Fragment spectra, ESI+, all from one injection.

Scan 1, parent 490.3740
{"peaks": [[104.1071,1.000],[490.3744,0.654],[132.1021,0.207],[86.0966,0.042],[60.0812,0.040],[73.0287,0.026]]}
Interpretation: Ion formula C26H52NO7+; adduct and structure open. Confidence 0.99. It comes off at 271 s.
Peaks: 60.0812 C3H10N+; 86.0966 C5H12N+; 104.1071 C5H14NO+; 132.1021 C6H14NO2+; 490.3744 C26H52NO7+ precursor

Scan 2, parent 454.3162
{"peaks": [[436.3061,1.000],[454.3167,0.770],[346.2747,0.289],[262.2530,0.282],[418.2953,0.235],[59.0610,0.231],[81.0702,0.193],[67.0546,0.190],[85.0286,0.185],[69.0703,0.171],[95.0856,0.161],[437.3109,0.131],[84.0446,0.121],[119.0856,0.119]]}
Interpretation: Ion formula C25H44NO6+; adduct and structure open. Confidence 0.92. It comes off at 272 s.
Peaks: 67.0546 C5H7+; 69.0703 C5H9+; 81.0702 C6H9+; 84.0446 C4H6NO+; 85.0286 C4H5O2+; 95.0856 C7H11+; 119.0856 C9H11+; 262.2530 C18H32N+; 346.2747 C22H36NO2+; 418.2953 C25H40NO4+; 436.3061 C25H42NO5+; 454.3167 C25H44NO6+ precursor

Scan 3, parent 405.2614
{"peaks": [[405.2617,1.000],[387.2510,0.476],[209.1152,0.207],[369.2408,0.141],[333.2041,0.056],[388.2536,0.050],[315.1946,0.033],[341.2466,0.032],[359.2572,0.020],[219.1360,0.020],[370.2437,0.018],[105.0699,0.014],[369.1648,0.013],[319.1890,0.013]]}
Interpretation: Likely formula C22H38O5 ([M+Na]+, ion C22H38NaO5+). Class: Fatty Acyls. Confidence 0.93. It comes off at 239 s.
Peaks: 209.1152 C10H18NaO3+; 219.1360 C12H20NaO2+; 333.2041 C18H30NaO4+; 341.2466 C21H34NaO2+; 359.2572 C21H36NaO3+; 387.2510 C22H36NaO4+; 405.2617 C22H38NaO5+ precursor
Chance of each structure for C22H38O5 [M+Na]+: CCCCCCC=CC1C(CC=CCCC(O)(O)C(=O)O)CCC1COC: 0.07; 15(R)-15-methyl Prostaglandin F2-alpha methyl ester, CCCCCC(C)(O)C=CC1C(O)CC(O)C1CC=CCCCC(=O)OC: 0.04; CCCC(C)(C)CCC=CC1CCC(=O)C1CCCCCC(O)(O)C(=O)O: 0.04; 16,16-dimethyl Prostaglandin E1, CCCCC(C)(C)C(O)C=CC1C(O)CC(=O)C1CCCCCCC(=O)O: 0.03; none of these: 0.82

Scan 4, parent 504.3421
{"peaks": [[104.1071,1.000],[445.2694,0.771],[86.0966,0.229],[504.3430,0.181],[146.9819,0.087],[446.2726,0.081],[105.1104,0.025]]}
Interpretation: Ion formula C24H52NNaO6P+; adduct and structure open. Confidence 1.00. It comes off at 265 s.
Peaks: 86.0966 C5H12N+; 104.1071 C5H14NO+; 146.9819 C2H5NaO4P+; 445.2694 C21H43NaO6P+; 504.3430 C24H52NNaO6P+ precursor

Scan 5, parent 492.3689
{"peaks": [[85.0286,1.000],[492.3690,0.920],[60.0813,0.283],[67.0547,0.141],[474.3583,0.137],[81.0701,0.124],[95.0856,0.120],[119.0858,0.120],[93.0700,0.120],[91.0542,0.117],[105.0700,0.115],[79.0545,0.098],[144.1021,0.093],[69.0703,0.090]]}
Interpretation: [M+H]+ of CAR 22:4;O, C29H49NO5 (rule-based lipid annotation). It comes off at 244 s.
Peaks: 60.0813 C3H10N+; 67.0547 C5H7+; 69.0703 C5H9+; 79.0545 C6H7+; 81.0701 C6H9+; 85.0286 C4H5O2+; 91.0542 C7H7+; 93.0700 C7H9+; 95.0856 C7H11+; 105.0700 C8H9+; 119.0858 C9H11+; 144.1021 C7H14NO2+; 474.3583 C29H48NO4+; 492.3690 C29H50NO5+ precursor

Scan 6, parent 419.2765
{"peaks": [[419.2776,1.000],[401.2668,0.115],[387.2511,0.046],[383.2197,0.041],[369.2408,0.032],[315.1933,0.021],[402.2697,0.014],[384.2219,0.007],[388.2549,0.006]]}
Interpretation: Likely formula C23H40O5 ([M+Na]+, ion C23H40NaO5+). Confidence 0.95. It comes off at 238 s.
Peaks: 315.1933 C18H28NaO3+; 387.2511 C22H36NaO4+; 401.2668 C23H38NaO4+; 419.2776 C23H40NaO5+ precursor

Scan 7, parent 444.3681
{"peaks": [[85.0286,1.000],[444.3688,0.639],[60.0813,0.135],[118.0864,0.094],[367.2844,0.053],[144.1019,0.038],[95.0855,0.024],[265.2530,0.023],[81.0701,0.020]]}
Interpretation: Level 3: CAR 18:0;O | C25H49NO5 | [M+H]+. It comes off at 242 s.
Peaks: 60.0813 C3H10N+; 85.0286 C4H5O2+; 118.0864 C5H12NO2+; 367.2844 C22H39O4+; 444.3688 C25H50NO5+ precursor

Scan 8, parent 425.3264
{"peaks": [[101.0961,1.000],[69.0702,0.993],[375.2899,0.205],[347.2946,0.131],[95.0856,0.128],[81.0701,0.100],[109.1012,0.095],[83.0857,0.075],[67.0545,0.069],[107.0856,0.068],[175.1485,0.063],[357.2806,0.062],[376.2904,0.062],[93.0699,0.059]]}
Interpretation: Ion formula C25H45O5+; adduct and structure open. Confidence 0.95. It comes off at 282 s.
Peaks: 67.0545 C5H7+; 69.0702 C5H9+; 81.0701 C6H9+; 83.0857 C6H11+; 93.0699 C7H9+; 95.0856 C7H11+; 101.0961 C6H13O+; 107.0856 C8H11+; 109.1012 C8H13+; 175.1485 C13H19+; 347.2946 C23H39O2+; 357.2806 C24H37O2+; 375.2899 C24H39O3+

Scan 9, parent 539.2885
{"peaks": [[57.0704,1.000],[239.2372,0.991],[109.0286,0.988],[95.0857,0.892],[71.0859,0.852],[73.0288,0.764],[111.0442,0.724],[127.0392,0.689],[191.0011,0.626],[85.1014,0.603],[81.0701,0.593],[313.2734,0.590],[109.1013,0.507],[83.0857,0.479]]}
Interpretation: Ion formula C25H47O10S+; adduct and structure open. Another ion of the same compound would help confirm this. Confidence 0.93. It comes off at 260 s.
Peaks: 57.0704 C4H9+; 71.0859 C5H11+; 73.0288 C3H5O2+; 81.0701 C6H9+; 83.0857 C6H11+; 85.1014 C6H13+; 95.0857 C7H11+; 109.0286 C6H5O2+; 109.1013 C8H13+; 111.0442 C6H7O2+; 127.0392 C6H7O3+; 191.0011 C6H7O5S+; 239.2372 C16H31O+; 313.2734 C19H37O3+

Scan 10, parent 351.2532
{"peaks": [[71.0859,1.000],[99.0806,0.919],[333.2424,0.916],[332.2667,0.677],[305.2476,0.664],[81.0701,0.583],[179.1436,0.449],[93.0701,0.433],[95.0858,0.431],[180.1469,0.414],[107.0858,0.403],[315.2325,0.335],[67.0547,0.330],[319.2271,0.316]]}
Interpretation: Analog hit: FA 18:3;O | [M+H]+ | delta +56.0262 | +C3H4O. Ion C21H35O4+, neutral C21H34O4. Treat the relationship as a lead only. It comes off at 260 s.
Peaks: 67.0547 C5H7+; 71.0859 C5H11+; 81.0701 C6H9+; 93.0701 C7H9+; 95.0858 C7H11+; 99.0806 C6H11O+; 107.0858 C8H11+; 179.1436 C12H19O+; 333.2424 C21H33O3+

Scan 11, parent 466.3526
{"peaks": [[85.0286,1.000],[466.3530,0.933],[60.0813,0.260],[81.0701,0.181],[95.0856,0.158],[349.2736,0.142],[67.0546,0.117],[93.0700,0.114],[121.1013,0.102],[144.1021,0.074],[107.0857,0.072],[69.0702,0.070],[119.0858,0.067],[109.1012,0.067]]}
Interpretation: [M+H]+ of CAR 20:3;O, C27H47NO5 (rule-based lipid annotation). It comes off at 226 s.
Peaks: 60.0813 C3H10N+; 67.0546 C5H7+; 69.0702 C5H9+; 81.0701 C6H9+; 85.0286 C4H5O2+; 93.0700 C7H9+; 95.0856 C7H11+; 107.0857 C8H11+; 109.1012 C8H13+; 119.0858 C9H11+; 121.1013 C9H13+; 144.1021 C7H14NO2+; 349.2736 C22H37O3+; 466.3530 C27H48NO5+ precursor

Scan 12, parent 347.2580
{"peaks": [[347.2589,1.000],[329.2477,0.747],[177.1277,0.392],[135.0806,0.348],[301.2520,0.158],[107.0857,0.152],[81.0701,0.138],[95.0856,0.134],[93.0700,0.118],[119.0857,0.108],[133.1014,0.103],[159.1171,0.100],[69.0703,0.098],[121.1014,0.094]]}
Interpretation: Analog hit: FA 18:2;O3 | [M+H-2H2O]+ | delta +54.0470 | +C4H6. That gives C22H35O3+. The formula is firmer than the structure. It comes off at 256 s.
Peaks: 69.0703 C5H9+; 81.0701 C6H9+; 93.0700 C7H9+; 95.0856 C7H11+; 107.0857 C8H11+; 119.0857 C9H11+; 121.1014 C9H13+; 133.1014 C10H13+; 135.0806 C9H11O+; 159.1171 C12H15+; 177.1277 C12H17O+; 301.2520 C21H33O+; 329.2477 C22H33O2+; 347.2589 C22H35O3+ precursor

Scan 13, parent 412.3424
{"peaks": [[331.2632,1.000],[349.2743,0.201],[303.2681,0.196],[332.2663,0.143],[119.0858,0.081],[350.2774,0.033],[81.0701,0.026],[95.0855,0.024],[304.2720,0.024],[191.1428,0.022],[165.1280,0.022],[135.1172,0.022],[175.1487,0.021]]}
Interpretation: Likely formula C24H42O4 ([M+NH4]+, ion C24H46NO4+). Confidence 0.96. It comes off at 248 s.
Peaks: 119.0858 C9H11+; 303.2681 C21H35O+; 331.2632 C22H35O2+; 349.2743 C22H37O3+

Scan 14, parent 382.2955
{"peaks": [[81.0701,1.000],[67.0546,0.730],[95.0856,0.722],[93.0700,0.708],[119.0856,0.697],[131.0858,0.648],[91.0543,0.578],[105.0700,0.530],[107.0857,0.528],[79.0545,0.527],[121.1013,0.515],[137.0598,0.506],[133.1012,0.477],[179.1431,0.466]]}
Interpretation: Level 3: related to the [M+NH4]+ ion of 7-hydroxy-1,4a-dimethyl-9-oxo-7-propan-2-yl-2,3,4,4b,5,6,10,10a-octahydrophenanthrene-1-carboxylic acid, CC(C)C1(O)C=C2C(=O)CC3C(C)(C(=O)O)CCCC3(C)C2CC1, with +C2H6 (+30.0470 Da). Formula C22H36O4, [M+NH4]+. Treat the relationship as a lead only. It comes off at 262 s.
Peaks: 67.0546 C5H7+; 79.0545 C6H7+; 81.0701 C6H9+; 91.0543 C7H7+; 93.0700 C7H9+; 95.0856 C7H11+; 105.0700 C8H9+; 107.0857 C8H11+; 119.0856 C9H11+; 121.1013 C9H13+; 131.0858 C10H11+; 133.1012 C10H13+; 179.1431 C12H19O+

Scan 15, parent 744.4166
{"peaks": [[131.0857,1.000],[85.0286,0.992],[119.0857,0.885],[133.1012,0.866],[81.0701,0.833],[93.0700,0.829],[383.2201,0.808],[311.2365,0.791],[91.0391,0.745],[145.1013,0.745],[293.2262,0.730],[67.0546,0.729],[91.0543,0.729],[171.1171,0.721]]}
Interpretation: Ion formula C37H62NO14+; adduct and structure open. Confidence 0.93. It comes off at 246 s.
Peaks: 67.0546 C5H7+; 81.0701 C6H9+; 85.0286 C4H5O2+; 91.0391 C3H7O3+; 91.0543 C7H7+; 93.0700 C7H9+; 119.0857 C9H11+; 131.0857 C10H11+; 133.1012 C10H13+; 145.1013 C11H13+; 171.1171 C13H15+; 293.2262 C22H29+; 311.2365 C22H31O+; 383.2201 C24H31O4+

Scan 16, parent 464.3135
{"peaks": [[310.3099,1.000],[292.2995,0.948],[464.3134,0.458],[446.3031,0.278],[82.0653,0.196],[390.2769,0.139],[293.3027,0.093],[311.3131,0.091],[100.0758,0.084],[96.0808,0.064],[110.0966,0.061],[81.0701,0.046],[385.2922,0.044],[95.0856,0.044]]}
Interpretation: C23H46NO6P, [M+H]+: LPE O-18:2 or an isomer (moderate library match). (ether lysophosphatidylethanolamine). It comes off at 273 s.
Peaks: 81.0701 C6H9+; 82.0653 C5H8N+; 95.0856 C7H11+; 96.0808 C6H10N+; 110.0966 C7H12N+; 292.2995 C20H38N+; 310.3099 C20H40NO+; 390.2769 C20H41NO4P+; 446.3031 C23H45NO5P+; 464.3134 C23H47NO6P+ precursor

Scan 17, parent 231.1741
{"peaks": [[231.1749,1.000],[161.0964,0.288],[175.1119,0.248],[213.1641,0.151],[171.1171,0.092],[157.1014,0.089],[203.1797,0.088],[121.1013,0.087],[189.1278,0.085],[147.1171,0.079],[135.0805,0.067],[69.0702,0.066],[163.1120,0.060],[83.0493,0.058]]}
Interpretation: Ion formula C16H23O+; adduct and structure open. Confidence 1.00. It comes off at 242 s.
Peaks: 69.0702 C5H9+; 83.0493 C5H7O+; 121.1013 C9H13+; 135.0805 C9H11O+; 147.1171 C11H15+; 157.1014 C12H13+; 161.0964 C11H13O+; 163.1120 C11H15O+; 171.1171 C13H15+; 175.1119 C12H15O+; 189.1278 C13H17O+; 203.1797 C15H23+; 213.1641 C16H21+; 231.1749 C16H23O+ precursor

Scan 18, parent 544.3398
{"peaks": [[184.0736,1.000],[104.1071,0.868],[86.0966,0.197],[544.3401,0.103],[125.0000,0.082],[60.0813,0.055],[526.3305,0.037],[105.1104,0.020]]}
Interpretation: [M+H]+ of LPC 20:4, C28H50NO7P (rule-based lipid annotation). It comes off at 250 s.
Peaks: 60.0813 C3H10N+; 86.0966 C5H12N+; 104.1071 C5H14NO+; 125.0000 C2H6O4P+; 184.0736 C5H15NO4P+; 544.3401 C28H51NO7P+ precursor

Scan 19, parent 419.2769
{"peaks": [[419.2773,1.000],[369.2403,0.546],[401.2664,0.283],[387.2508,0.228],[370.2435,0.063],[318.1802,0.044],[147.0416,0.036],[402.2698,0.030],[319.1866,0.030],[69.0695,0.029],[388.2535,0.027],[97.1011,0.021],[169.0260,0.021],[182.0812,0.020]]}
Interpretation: Likely formula C23H40O5 ([M+Na]+, ion C23H40NaO5+). Confidence 0.93. It comes off at 286 s.
Peaks: 69.0695 C5H9+; 147.0416 C7H8NaO2+; 319.1866 C17H28NaO4+; 387.2508 C22H36NaO4+; 401.2664 C23H38NaO4+; 419.2773 C23H40NaO5+ precursor
Chance of each structure for C23H40O5 [M+Na]+: CCCCCCCCC(C)C(O)=CC(C)CCC=C(C(=O)OC)C(O)C(C)=O: 0.25; CCCCC(C)CC(O)C=CC1C(O)CC(=O)C1CCCCCCC(=O)OC: 0.05; CCCCC(C)(O)CC=CC1CCC(=O)C1CCCCCCC(=O)C(O)OC: 0.04; none of these: 0.66

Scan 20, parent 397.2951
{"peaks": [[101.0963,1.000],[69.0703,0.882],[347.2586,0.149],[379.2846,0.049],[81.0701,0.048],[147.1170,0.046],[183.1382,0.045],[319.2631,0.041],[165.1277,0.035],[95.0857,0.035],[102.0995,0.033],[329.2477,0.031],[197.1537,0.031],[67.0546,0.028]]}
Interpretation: Likely formula C23H40O5 ([M+H]+, ion C23H41O5+). Confidence 0.80. It comes off at 256 s.
Peaks: 69.0703 C5H9+; 81.0701 C6H9+; 101.0963 C6H13O+; 147.1170 C11H15+; 183.1382 C11H19O2+; 319.2631 C21H35O2+; 347.2586 C22H35O3+; 379.2846 C23H39O4+

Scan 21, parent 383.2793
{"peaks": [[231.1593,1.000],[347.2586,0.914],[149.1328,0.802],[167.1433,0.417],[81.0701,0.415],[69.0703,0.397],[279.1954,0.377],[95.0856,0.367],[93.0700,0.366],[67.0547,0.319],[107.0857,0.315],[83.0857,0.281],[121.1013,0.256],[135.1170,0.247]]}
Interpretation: Ion formula C22H39O5+; adduct and structure open. Confidence 0.99. It comes off at 268 s.
Peaks: 67.0547 C5H7+; 69.0703 C5H9+; 81.0701 C6H9+; 83.0857 C6H11+; 93.0700 C7H9+; 95.0856 C7H11+; 107.0857 C8H11+; 121.1013 C9H13+; 135.1170 C10H15+; 149.1328 C11H17+; 167.1433 C11H19O+; 231.1593 C12H23O4+; 279.1954 C17H27O3+; 347.2586 C22H35O3+

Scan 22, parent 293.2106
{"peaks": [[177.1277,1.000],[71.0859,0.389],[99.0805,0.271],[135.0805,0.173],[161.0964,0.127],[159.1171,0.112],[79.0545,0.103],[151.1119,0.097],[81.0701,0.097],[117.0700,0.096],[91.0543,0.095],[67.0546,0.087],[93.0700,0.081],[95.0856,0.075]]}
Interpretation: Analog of FA 18:3;O; mass difference -2.0157, -H2. Formula C18H28O3, [M+H]+. Likely change: two fewer hydrogens (one more ring or double bond). Treat the relationship as a lead only. It comes off at 258 s.
Peaks: 67.0546 C5H7+; 71.0859 C5H11+; 79.0545 C6H7+; 81.0701 C6H9+; 91.0543 C7H7+; 93.0700 C7H9+; 95.0856 C7H11+; 99.0805 C6H11O+; 117.0700 C9H9+; 135.0805 C9H11O+; 151.1119 C10H15O+; 159.1171 C12H15+; 161.0964 C11H13O+; 177.1277 C12H17O+

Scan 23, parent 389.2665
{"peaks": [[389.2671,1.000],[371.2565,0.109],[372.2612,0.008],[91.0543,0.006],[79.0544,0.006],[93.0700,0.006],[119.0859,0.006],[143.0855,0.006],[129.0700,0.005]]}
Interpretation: Likely formula C22H38O4 ([M+Na]+, ion C22H38NaO4+). Confidence 0.97. It comes off at 248 s.
Peaks: 79.0544 C6H7+; 91.0543 C7H7+; 93.0700 C7H9+; 119.0859 C9H11+; 129.0700 C10H9+; 143.0855 C11H11+; 371.2565 C22H36NaO3+; 389.2671 C22H38NaO4+ precursor
Chance of each structure for C22H38O4 [M+Na]+: C=CC(O)(CC=CC1C(O)CC(=O)C1CCCCCCCO)CCCC: 0.15; CCCCCC(O)C=CC1C(CCCCCCC(=O)O)=C(CC)CC1O: 0.07; 7-[2-(3-hydroxydec-1-enyl)-5-oxocyclopentyl]heptanoic acid, CCCCCCCC(O)C=CC1CCC(=O)C1CCCCCCC(=O)O: 0.06; CCCCC(C)(O)CC=CC1C(O)CC(=O)C1CCCCCCC(C)=O: 0.04; CCC1CC(C)(C(O)C=CC2C(O)CC(=O)C2CCCCCCCO)C1: 0.03; none of these: 0.65

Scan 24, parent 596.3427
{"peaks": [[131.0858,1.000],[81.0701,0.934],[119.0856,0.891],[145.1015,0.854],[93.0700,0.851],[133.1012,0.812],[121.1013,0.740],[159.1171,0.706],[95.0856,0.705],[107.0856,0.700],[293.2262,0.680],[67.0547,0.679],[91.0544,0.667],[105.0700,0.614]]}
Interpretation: Likely formula C31H46O10 ([M+NH4]+, ion C31H50NO10+). Confidence 0.90. It comes off at 267 s.
Peaks: 67.0547 C5H7+; 81.0701 C6H9+; 91.0544 C7H7+; 93.0700 C7H9+; 95.0856 C7H11+; 105.0700 C8H9+; 107.0856 C8H11+; 119.0856 C9H11+; 121.1013 C9H13+; 131.0858 C10H11+; 133.1012 C10H13+; 145.1015 C11H13+; 159.1171 C12H15+; 293.2262 C22H29+

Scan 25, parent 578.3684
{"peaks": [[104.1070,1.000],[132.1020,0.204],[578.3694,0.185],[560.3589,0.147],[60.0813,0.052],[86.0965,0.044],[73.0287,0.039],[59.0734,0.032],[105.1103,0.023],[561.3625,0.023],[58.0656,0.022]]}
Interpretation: Tentative composition C32H52NO8+. Confidence 0.52. It comes off at 223 s.
Peaks: 60.0813 C3H10N+; 86.0965 C5H12N+; 104.1070 C5H14NO+; 132.1020 C6H14NO2+; 560.3589 C32H50NO7+; 578.3694 C32H52NO8+ precursor

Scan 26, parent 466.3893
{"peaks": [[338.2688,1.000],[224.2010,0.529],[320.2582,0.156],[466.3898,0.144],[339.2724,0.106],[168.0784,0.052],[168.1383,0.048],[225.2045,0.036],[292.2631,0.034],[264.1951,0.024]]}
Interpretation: Tentative composition C28H52NO4+. Confidence 0.80. It comes off at 283 s.
Peaks: 168.1383 C10H18NO+; 224.2010 C14H26NO+; 320.2582 C20H34NO2+; 338.2688 C20H36NO3+; 466.3898 C28H52NO4+ precursor

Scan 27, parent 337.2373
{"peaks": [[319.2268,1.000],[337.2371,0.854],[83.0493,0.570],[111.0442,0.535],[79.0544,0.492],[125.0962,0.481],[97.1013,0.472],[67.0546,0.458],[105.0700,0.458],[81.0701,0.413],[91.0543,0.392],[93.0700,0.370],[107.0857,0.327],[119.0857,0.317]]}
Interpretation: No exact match. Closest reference: FA 18:2;O3 ([M+H-2H2O]+ 293.2111), shifted by +44.0262 (+C2H4O). Ion formula C20H33O4+. The formula is firmer than the structure. It comes off at 246 s.
Peaks: 67.0546 C5H7+; 79.0544 C6H7+; 81.0701 C6H9+; 91.0543 C7H7+; 93.0700 C7H9+; 97.1013 C7H13+; 105.0700 C8H9+; 107.0857 C8H11+; 119.0857 C9H11+; 125.0962 C8H13O+; 319.2268 C20H31O3+; 337.2371 C20H33O4+ precursor

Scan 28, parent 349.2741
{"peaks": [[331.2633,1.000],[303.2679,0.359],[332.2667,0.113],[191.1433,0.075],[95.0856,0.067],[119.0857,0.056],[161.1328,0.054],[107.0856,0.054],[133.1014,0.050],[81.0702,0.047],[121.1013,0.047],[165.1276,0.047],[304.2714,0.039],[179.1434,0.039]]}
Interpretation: Level 3: related to the [M+H-H2O]+ ion of Prostaglandin A1, CCCCCC(O)C=CC1C=CC(=O)C1CCCCCCC(=O)O, with +C2H6 (+30.0470 Da). That gives C22H37O3+. The link is tentative. It comes off at 248 s.
Peaks: 81.0702 C6H9+; 95.0856 C7H11+; 107.0856 C8H11+; 119.0857 C9H11+; 121.1013 C9H13+; 133.1014 C10H13+; 161.1328 C12H17+; 165.1276 C11H17O+; 191.1433 C13H19O+; 303.2679 C21H35O+; 331.2633 C22H35O2+

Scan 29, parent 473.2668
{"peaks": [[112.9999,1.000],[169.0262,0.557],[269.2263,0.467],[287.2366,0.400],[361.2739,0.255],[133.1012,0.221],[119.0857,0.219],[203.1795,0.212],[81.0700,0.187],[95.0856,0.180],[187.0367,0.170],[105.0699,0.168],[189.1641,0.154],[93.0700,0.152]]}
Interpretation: Likely formula C24H41O7P ([M+H]+, ion C24H42O7P+). Class: Glycerophospholipids. Confidence 0.96. It comes off at 277 s.
Peaks: 81.0700 C6H9+; 93.0700 C7H9+; 95.0856 C7H11+; 105.0699 C8H9+; 112.9999 CH6O4P+; 119.0857 C9H11+; 133.1012 C10H13+; 169.0262 C4H10O5P+; 187.0367 C4H12O6P+; 189.1641 C14H21+; 203.1795 C15H23+; 269.2263 C20H29+; 287.2366 C20H31O+; 361.2739 C23H37O3+
Chance of each structure for C24H41O7P [M+H]+: CCCCCC=CCC=CCC=CCC=CCCCC(=O)OCC(O)COP(=O)(O)OC (in silico): 0.14; CCCCCC=CCC=CCC=CCC=CCCCC(=O)OC(CO)COP(=O)(O)OC (in silico): 0.08; none of these: 0.78

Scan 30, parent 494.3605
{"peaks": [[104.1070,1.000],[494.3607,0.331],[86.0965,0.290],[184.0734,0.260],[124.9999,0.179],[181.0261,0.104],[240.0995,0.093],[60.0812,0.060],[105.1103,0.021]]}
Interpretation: [M+H]+ of LPC O-17:1, C25H52NO6P. Confidence 0.98. It comes off at 277 s.
Peaks: 60.0812 C3H10N+; 86.0965 C5H12N+; 104.1070 C5H14NO+; 124.9999 C2H6O4P+; 181.0261 C5H10O5P+; 184.0734 C5H15NO4P+; 240.0995 C8H19NO5P+; 494.3607 C25H53NO6P+ precursor

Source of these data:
Source given for the study: environmental samples
Mass spectrometer: Q Exactive
Preparation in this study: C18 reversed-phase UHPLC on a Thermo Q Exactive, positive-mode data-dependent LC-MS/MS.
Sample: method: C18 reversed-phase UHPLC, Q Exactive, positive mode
Data set: EMP 500 Metabolomics
Tags: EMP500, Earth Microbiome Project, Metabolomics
